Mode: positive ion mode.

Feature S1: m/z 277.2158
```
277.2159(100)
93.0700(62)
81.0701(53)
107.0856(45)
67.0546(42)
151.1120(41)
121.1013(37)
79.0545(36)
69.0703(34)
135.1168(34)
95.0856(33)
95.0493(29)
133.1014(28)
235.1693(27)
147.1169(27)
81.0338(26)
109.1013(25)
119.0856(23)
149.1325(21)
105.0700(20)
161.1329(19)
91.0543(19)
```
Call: The ion is C18H29O2+. Possibly formed in the source. (p = 1.00). Eluted at 5.3 min.
Assigned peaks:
- 277.2159 = C18H29O2+ (precursor)
- 235.1693 = C15H23O2+ (loss of C3H6)
- 161.1329 = C12H17+
- 151.1120 = C10H15O+
- 149.1325 = C11H17+
- 147.1169 = C11H15+
- 135.1168 = C10H15+
- 133.1014 = C10H13+
- 121.1013 = C9H13+
- 119.0856 = C9H11+
- 109.1013 = C8H13+
- 107.0856 = C8H11+
- 105.0700 = C8H9+
- 95.0856 = C7H11+
- 95.0493 = C6H7O+
- 93.0700 = C7H9+
- 91.0543 = C7H7+
- 81.0701 = C6H9+
- 81.0338 = C5H5O+
- 79.0545 = C6H7+
- 69.0703 = C5H9+
- 67.0546 = C5H7+

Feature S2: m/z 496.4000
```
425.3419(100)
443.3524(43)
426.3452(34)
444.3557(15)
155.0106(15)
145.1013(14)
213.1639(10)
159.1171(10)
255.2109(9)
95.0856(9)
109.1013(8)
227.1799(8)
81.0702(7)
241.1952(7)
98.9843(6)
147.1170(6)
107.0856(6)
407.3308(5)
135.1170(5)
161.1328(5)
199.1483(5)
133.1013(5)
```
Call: Likely formula C29H50O5 ([M+NH4]+, ion C29H54NO5+). (p = 0.96). Eluted at 5.2 min.
Assigned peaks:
- 443.3524 = C29H47O3+ (loss of 2 H2O + NH3)
- 425.3419 = C29H45O2+ (loss of H9NO3)
- 407.3308 = C29H43O+ (loss of H11NO4)
- 255.2109 = C19H27+
- 241.1952 = C18H25+
- 227.1799 = C17H23+
- 213.1639 = C16H21+
- 199.1483 = C15H19+
- 161.1328 = C12H17+
- 159.1171 = C12H15+
- 147.1170 = C11H15+
- 145.1013 = C11H13+
- 135.1170 = C10H15+
- 133.1013 = C10H13+
- 109.1013 = C8H13+
- 107.0856 = C8H11+
- 95.0856 = C7H11+
- 81.0702 = C6H9+

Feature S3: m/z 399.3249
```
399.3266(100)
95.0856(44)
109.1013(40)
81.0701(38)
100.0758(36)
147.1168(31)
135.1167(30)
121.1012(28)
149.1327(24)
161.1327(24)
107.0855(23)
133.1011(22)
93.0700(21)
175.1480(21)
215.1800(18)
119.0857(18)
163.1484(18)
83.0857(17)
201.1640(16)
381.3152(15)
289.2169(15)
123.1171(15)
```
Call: The ion is C27H43O2+. (p = 0.98). Eluted at 5.2 min.
Assigned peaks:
- 399.3266 = C27H43O2+ (precursor)
- 381.3152 = C27H41O+ (loss of H2O)
- 289.2169 = C19H29O2+
- 215.1800 = C16H23+
- 201.1640 = C15H21+
- 175.1480 = C13H19+
- 163.1484 = C12H19+
- 161.1327 = C12H17+
- 149.1327 = C11H17+
- 147.1168 = C11H15+
- 135.1167 = C10H15+
- 133.1011 = C10H13+
- 123.1171 = C9H15+
- 121.1012 = C9H13+
- 119.0857 = C9H11+
- 109.1013 = C8H13+
- 107.0855 = C8H11+
- 95.0856 = C7H11+
- 93.0700 = C7H9+
- 83.0857 = C6H11+
- 81.0701 = C6H9+

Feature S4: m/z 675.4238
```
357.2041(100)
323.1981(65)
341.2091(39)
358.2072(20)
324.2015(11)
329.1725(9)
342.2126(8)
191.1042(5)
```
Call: No annotation. Eluted at 5.2 min.

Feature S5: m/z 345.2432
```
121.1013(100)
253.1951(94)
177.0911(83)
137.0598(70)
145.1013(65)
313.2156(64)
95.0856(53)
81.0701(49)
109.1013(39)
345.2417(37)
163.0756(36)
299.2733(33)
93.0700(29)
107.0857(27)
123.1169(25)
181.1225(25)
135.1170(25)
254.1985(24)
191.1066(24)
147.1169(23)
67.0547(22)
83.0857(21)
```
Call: The ion is C22H33O3+. (p = 0.91). Eluted at 5.3 min.
Assigned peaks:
- 345.2417 = C22H33O3+ (precursor)
- 313.2156 = C21H29O2+ (loss of CH4O)
- 253.1951 = C19H25+ (loss of C3H8O3)
- 191.1066 = C12H15O2+
- 181.1225 = C11H17O2+
- 177.0911 = C11H13O2+
- 163.0756 = C10H11O2+
- 147.1169 = C11H15+
- 145.1013 = C11H13+
- 137.0598 = C8H9O2+
- 135.1170 = C10H15+
- 123.1169 = C9H15+
- 121.1013 = C9H13+
- 109.1013 = C8H13+
- 107.0857 = C8H11+
- 95.0856 = C7H11+
- 93.0700 = C7H9+
- 83.0857 = C6H11+
- 81.0701 = C6H9+
- 67.0547 = C5H7+

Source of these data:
Source: Rattus norvegicus
Acquired on: Q Exactive
This injection: material: feces
Data set: ONR RatStudy
Keywords: Sleep Deprivation
